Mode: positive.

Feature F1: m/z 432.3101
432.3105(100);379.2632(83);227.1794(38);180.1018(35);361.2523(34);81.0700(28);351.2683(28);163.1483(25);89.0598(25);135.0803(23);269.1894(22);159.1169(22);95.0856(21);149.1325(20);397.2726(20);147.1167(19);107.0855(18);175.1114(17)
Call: Composition C26H42NO4+; not identified further. (p = 0.91). Observed at 156 s.
Assigned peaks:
  81.0700: C6H9+
  95.0856: C7H11+
  107.0855: C8H11+
  135.0803: C9H11O+
  147.1167: C11H15+
  149.1325: C11H17+
  159.1169: C12H15+
  163.1483: C12H19+
  175.1114: C12H15O+
  180.1018: C10H14NO2+
  227.1794: C17H23+
  269.1894: C19H25O+
  351.2683: C25H35O+
  361.2523: C26H33O+
  379.2632: C26H35O2+
  397.2726: C26H37O3+
  432.3105: C26H42NO4+ (precursor)

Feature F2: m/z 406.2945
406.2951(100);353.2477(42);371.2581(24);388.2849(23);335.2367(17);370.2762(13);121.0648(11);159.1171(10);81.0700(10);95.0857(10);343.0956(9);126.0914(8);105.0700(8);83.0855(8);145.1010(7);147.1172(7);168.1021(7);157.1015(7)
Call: Composition C24H40NO4+; not identified further. Likely class: Steroids and steroid derivatives. (p = 0.97). Observed at 158 s.
Assigned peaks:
  81.0700: C6H9+
  83.0855: C6H11+
  95.0857: C7H11+
  105.0700: C8H9+
  121.0648: C8H9O+
  126.0914: C7H12NO+
  145.1010: C11H13+
  147.1172: C11H15+
  157.1015: C12H13+
  159.1171: C12H15+
  168.1021: C9H14NO2+
  335.2367: C24H31O+
  353.2477: C24H33O2+
  370.2762: C24H36NO2+
  371.2581: C24H35O3+
  388.2849: C24H38NO3+
  406.2951: C24H40NO4+ (precursor)

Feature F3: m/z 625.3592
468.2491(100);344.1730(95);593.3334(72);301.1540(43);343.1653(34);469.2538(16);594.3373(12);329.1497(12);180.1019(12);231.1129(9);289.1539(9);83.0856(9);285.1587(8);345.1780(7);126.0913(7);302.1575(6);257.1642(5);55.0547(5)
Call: Ion C34H49N4O7+, likely [M+H]+ of C34H48N4O7; structure open. (p = 0.97). Observed at 159 s.
Assigned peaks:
  55.0547: C4H7+
  83.0856: C6H11+
  126.0913: C7H12NO+
  180.1019: C10H14NO2+
  231.1129: C13H15N2O2+
  257.1642: C16H21N2O+
  285.1587: C17H21N2O2+
  289.1539: C16H21N2O3+
  301.1540: C17H21N2O3+
  329.1497: C18H21N2O4+
  343.1653: C19H23N2O4+
  344.1730: C19H24N2O4+•
  468.2491: C26H34N3O5+
  593.3334: C33H45N4O6+

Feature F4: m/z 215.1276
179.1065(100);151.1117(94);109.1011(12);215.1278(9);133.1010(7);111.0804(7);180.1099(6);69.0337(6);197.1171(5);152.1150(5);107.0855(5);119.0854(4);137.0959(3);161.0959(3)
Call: Ion C11H19O4+, likely [M+H]+ of C11H18O4; structure open. (p = 0.97). Observed at 160 s.
Assigned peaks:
  69.0337: C4H5O+
  107.0855: C8H11+
  109.1011: C8H13+
  111.0804: C7H11O+
  119.0854: C9H11+
  133.1010: C10H13+
  151.1117: C10H15O+
  179.1065: C11H15O2+
  197.1171: C11H17O3+
  215.1278: C11H19O4+ (precursor)

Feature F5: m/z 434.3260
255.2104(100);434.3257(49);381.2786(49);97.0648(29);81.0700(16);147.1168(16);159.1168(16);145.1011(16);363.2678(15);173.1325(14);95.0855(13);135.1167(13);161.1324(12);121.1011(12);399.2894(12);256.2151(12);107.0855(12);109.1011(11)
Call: Composition C26H44NO4+; not identified further. (p = 0.99). Observed at 161 s.
Assigned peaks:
  81.0700: C6H9+
  95.0855: C7H11+
  97.0648: C6H9O+
  107.0855: C8H11+
  109.1011: C8H13+
  121.1011: C9H13+
  135.1167: C10H15+
  145.1011: C11H13+
  147.1168: C11H15+
  159.1168: C12H15+
  161.1324: C12H17+
  173.1325: C13H17+
  255.2104: C19H27+
  363.2678: C26H35O+
  381.2786: C26H37O2+
  399.2894: C26H39O3+
  434.3257: C26H44NO4+ (precursor)

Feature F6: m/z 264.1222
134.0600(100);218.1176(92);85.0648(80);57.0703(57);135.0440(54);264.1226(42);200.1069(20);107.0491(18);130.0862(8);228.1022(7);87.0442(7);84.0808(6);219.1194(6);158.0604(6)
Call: Ion C14H18NO4+, likely [M+H]+ of C14H17NO4; structure open. (p = 0.83). Observed at 161 s.
Assigned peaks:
  57.0703: C4H9+
  84.0808: C5H10N+
  85.0648: C5H9O+
  87.0442: C4H7O2+
  107.0491: C7H7O+
  130.0862: C6H12NO2+
  134.0600: C8H8NO+
  135.0440: C8H7O2+
  158.0604: C10H8NO+
  200.1069: C13H14NO+
  218.1176: C13H16NO2+
  228.1022: C14H14NO2+
  264.1226: C14H18NO4+ (precursor)

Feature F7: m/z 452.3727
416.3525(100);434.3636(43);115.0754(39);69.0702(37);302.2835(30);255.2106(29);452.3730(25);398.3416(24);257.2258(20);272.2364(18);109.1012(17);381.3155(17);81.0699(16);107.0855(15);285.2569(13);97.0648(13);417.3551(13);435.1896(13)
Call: Ion formula probably C27H50NO4+. (p = 0.70). Observed at 162 s.
Assigned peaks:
  69.0702: C5H9+
  81.0699: C6H9+
  97.0648: C6H9O+
  107.0855: C8H11+
  109.1012: C8H13+
  115.0754: C6H11O2+
  302.2835: C21H36N+
  381.3155: C27H41O+
  398.3416: C27H44NO+
  416.3525: C27H46NO2+
  434.3636: C27H48NO3+
  452.3730: C27H50NO4+ (precursor)

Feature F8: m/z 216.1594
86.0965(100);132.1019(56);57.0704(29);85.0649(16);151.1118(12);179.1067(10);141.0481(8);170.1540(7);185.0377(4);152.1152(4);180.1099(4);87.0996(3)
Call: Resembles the [M+H]+ spectrum of Leu-C7:0 (CCCCCCC(=O)NC(CC(C)C)C(=O)O, m/z 244.1907); the precursor differs by -C2H4. (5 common, 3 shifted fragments) That gives C11H21NO3 ([M+H]+). The scaffold is a hypothesis. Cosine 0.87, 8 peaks. Observed at 163 s.
Assigned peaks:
  57.0704: C4H9+
  85.0649: C5H9O+
  86.0965: C5H12N+
  132.1019: C6H14NO2+
  170.1540: C10H20NO+

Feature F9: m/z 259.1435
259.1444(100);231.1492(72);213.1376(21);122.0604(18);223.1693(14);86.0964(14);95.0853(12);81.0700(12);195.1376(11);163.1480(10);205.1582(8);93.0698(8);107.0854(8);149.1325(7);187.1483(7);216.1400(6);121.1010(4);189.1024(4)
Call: Ion formula probably C15H19N2O2+. (p = 0.87). Observed at 165 s.
Assigned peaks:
  81.0700: C6H9+
  86.0964: C5H12N+
  93.0698: C7H9+
  95.0853: C7H11+
  107.0854: C8H11+
  121.1010: C9H13+
  122.0604: C7H8NO+
  149.1325: C11H17+
  163.1480: C12H19+
  187.1483: C14H19+
  189.1024: C11H13N2O+
  213.1376: C14H17N2+
  231.1492: C14H19N2O+
  259.1444: C15H19N2O2+ (precursor)

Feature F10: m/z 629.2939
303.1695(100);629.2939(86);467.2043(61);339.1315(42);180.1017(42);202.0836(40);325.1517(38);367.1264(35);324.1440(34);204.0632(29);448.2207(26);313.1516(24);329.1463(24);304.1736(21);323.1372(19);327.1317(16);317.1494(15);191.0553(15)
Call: Ion C33H42N4NaO7+, likely [M+Na]+ of C33H42N4O7; structure open. Likely class: Tetrapyrroles and derivatives. (p = 0.97). Observed at 168 s.
Assigned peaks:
  180.1017: C10H14NO2+
  202.0836: C10H13NNaO2+
  204.0632: C9H11NNaO3+
  324.1440: C16H22NO6+
  629.2939: C33H42N4NaO7+ (precursor)

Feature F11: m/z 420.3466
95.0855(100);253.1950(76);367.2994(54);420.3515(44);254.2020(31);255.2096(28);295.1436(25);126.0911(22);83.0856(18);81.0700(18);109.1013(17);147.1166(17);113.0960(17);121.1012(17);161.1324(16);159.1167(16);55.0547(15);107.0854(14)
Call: Ion formula probably C26H46NO3+. Likely class: Steroids and steroid derivatives. (p = 0.83). Observed at 169 s.
Assigned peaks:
  55.0547: C4H7+
  81.0700: C6H9+
  83.0856: C6H11+
  95.0855: C7H11+
  107.0854: C8H11+
  109.1013: C8H13+
  113.0960: C7H13O+
  121.1012: C9H13+
  126.0911: C7H12NO+
  147.1166: C11H15+
  159.1167: C12H15+
  161.1324: C12H17+
  367.2994: C26H39O+
  420.3515: C26H46NO3+ (precursor)

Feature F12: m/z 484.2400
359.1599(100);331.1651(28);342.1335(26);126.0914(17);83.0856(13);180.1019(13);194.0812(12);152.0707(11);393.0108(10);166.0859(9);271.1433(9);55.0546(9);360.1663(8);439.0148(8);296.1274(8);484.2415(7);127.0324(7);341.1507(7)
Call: Composition C26H34N3O6+; not identified further. (p = 0.98). Observed at 170 s.
Assigned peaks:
  55.0546: C4H7+
  83.0856: C6H11+
  126.0914: C7H12NO+
  152.0707: C8H10NO2+
  166.0859: C9H12NO2+
  180.1019: C10H14NO2+
  194.0812: C10H12NO3+
  271.1433: C16H19N2O2+
  296.1274: C18H18NO3+
  331.1651: C18H23N2O4+
  341.1507: C19H21N2O4+
  342.1335: C19H20NO5+
  359.1599: C19H23N2O5+
  484.2415: C26H34N3O6+ (precursor)

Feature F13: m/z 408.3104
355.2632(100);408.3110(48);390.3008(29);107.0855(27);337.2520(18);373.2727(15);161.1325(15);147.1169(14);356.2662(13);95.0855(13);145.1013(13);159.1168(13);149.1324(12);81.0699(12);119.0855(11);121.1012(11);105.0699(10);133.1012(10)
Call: Composition C24H42NO4+; not identified further. Likely class: Steroids and steroid derivatives. (p = 1.00). Observed at 170 s.
Assigned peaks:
  81.0699: C6H9+
  95.0855: C7H11+
  105.0699: C8H9+
  107.0855: C8H11+
  119.0855: C9H11+
  121.1012: C9H13+
  133.1012: C10H13+
  145.1013: C11H13+
  147.1169: C11H15+
  149.1324: C11H17+
  159.1168: C12H15+
  161.1325: C12H17+
  337.2520: C24H33O+
  355.2632: C24H35O2+
  373.2727: C24H37O3+
  390.3008: C24H40NO3+
  408.3110: C24H42NO4+ (precursor)

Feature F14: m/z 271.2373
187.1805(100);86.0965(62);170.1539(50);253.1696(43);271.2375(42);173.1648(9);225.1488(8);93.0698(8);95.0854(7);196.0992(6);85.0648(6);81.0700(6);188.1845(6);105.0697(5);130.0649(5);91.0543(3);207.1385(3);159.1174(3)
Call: Ion C15H31N2O2+, likely [M+H]+ of C15H30N2O2; structure open. (p = 0.95). Observed at 171 s.
Candidates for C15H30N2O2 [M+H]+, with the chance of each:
  N-[5-(pentanoylamino)pentyl]pentanamide, CCCCC(=O)NCCCCCNC(=O)CCCC: 40%
  3-methyl-N-[5-(3-methylbutanoylamino)pentyl]butanamide, CC(C)CC(=O)NCCCCCNC(=O)CC(C)C: 15%
  other: 45%
Assigned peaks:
  81.0700: C6H9+
  85.0648: C5H9O+
  86.0965: C5H12N+
  93.0698: C7H9+
  95.0854: C7H11+
  105.0697: C8H9+
  170.1539: C10H20NO+
  173.1648: C9H21N2O+
  187.1805: C10H23N2O+
  271.2375: C15H31N2O2+ (precursor)

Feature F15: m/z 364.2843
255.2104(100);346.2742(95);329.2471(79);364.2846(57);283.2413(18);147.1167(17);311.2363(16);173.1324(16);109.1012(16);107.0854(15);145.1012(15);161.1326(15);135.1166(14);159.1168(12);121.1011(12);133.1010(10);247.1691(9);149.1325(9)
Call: Composition C22H38NO3+; not identified further. Likely class: Steroids and steroid derivatives. (p = 1.00). Observed at 172 s.
Assigned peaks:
  107.0854: C8H11+
  109.1012: C8H13+
  121.1011: C9H13+
  133.1010: C10H13+
  135.1166: C10H15+
  145.1012: C11H13+
  147.1167: C11H15+
  149.1325: C11H17+
  159.1168: C12H15+
  161.1326: C12H17+
  173.1324: C13H17+
  247.1691: C16H23O2+
  255.2104: C19H27+
  283.2413: C21H31+
  311.2363: C22H31O+
  329.2471: C22H33O2+
  346.2742: C22H36NO2+
  364.2846: C22H38NO3+ (precursor)

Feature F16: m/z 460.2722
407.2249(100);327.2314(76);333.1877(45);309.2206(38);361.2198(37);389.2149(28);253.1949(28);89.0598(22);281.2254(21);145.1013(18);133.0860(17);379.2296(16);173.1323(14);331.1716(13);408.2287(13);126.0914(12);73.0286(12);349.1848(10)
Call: Ion C23H42NO6S+, likely [M+NH4]+ of C23H38O6S; structure open. (p = 0.98). Observed at 172 s.
Assigned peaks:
  73.0286: C3H5O2+
  145.1013: C11H13+
  173.1323: C13H17+
  281.2254: C21H29+
  309.2206: C22H29O+
  327.2314: C22H31O2+
  331.1716: C20H27O2S+
  333.1877: C20H29O2S+
  349.1848: C20H29O3S+
  361.2198: C22H33O2S+
  379.2296: C22H35O3S+
  389.2149: C23H33O3S+
  407.2249: C23H35O4S+

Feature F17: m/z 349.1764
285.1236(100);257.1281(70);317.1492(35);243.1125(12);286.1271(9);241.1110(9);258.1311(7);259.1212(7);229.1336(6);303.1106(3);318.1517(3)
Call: Ion C18H25N2O5+, likely [M+H]+ of C18H24N2O5; structure open. (p = 0.93). Observed at 174 s.
Assigned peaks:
  229.1336: C14H17N2O+
  243.1125: C14H15N2O2+
  257.1281: C15H17N2O2+
  285.1236: C16H17N2O3+
  317.1492: C17H21N2O4+

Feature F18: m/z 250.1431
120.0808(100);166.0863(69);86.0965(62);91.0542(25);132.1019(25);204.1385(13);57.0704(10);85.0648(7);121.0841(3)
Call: Level 2: 2-pentanamido-3-phenylpropanoic acid | C14H19NO3 | [M+H]+ | CCCCC(=O)NC(Cc1ccccc1)C(=O)O A positional isomer or stereoisomer could give the same spectrum. Observed at 176 s.
Assigned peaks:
  57.0704: C4H9+ (*CCCC)
  85.0648: C5H9O+ (*C(=O)CCCC)
  86.0965: C5H12N+
  91.0542: C7H7+ benzyl/tropylium
  120.0808: C8H10N+ phenylalanine immonium
  132.1019: C6H14NO2+
  166.0863: C9H12NO2+ (*NC(Cc1ccccc1)C(=O)O)
  204.1385: C13H18NO+

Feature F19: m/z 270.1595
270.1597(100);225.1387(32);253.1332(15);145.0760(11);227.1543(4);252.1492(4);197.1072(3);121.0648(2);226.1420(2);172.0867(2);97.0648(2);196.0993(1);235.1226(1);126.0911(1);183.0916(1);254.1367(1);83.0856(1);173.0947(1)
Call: Ion C16H20N3O+, likely [M+H]+ of C16H19N3O; structure open. (p = 0.78). Observed at 176 s.
Assigned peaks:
  97.0648: C6H9O+
  121.0648: C8H9O+
  145.0760: C9H9N2+
  172.0867: C10H10N3+
  197.1072: C13H13N2+
  225.1387: C15H17N2+
  227.1543: C15H19N2+
  252.1492: C16H18N3+
  253.1332: C16H17N2O+
  270.1597: C16H20N3O+ (precursor)

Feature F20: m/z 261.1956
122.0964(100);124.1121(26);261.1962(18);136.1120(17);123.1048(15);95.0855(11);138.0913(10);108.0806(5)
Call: Composition C16H25N2O+; not identified further. (p = 0.98). Observed at 179 s.
Assigned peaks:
  95.0855: C7H11+
  108.0806: C7H10N+
  122.0964: C8H12N+
  124.1121: C8H14N+
  136.1120: C9H14N+
  138.0913: C8H12NO+
  261.1962: C16H25N2O+ (precursor)

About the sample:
Source given for the study: environmental samples
Mass spectrometer: Q Exactive
Study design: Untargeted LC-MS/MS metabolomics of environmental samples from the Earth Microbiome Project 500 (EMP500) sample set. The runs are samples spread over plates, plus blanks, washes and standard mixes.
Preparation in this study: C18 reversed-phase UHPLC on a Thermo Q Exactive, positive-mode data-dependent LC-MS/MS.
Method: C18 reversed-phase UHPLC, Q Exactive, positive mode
Dataset: EMP 500 Metabolomics
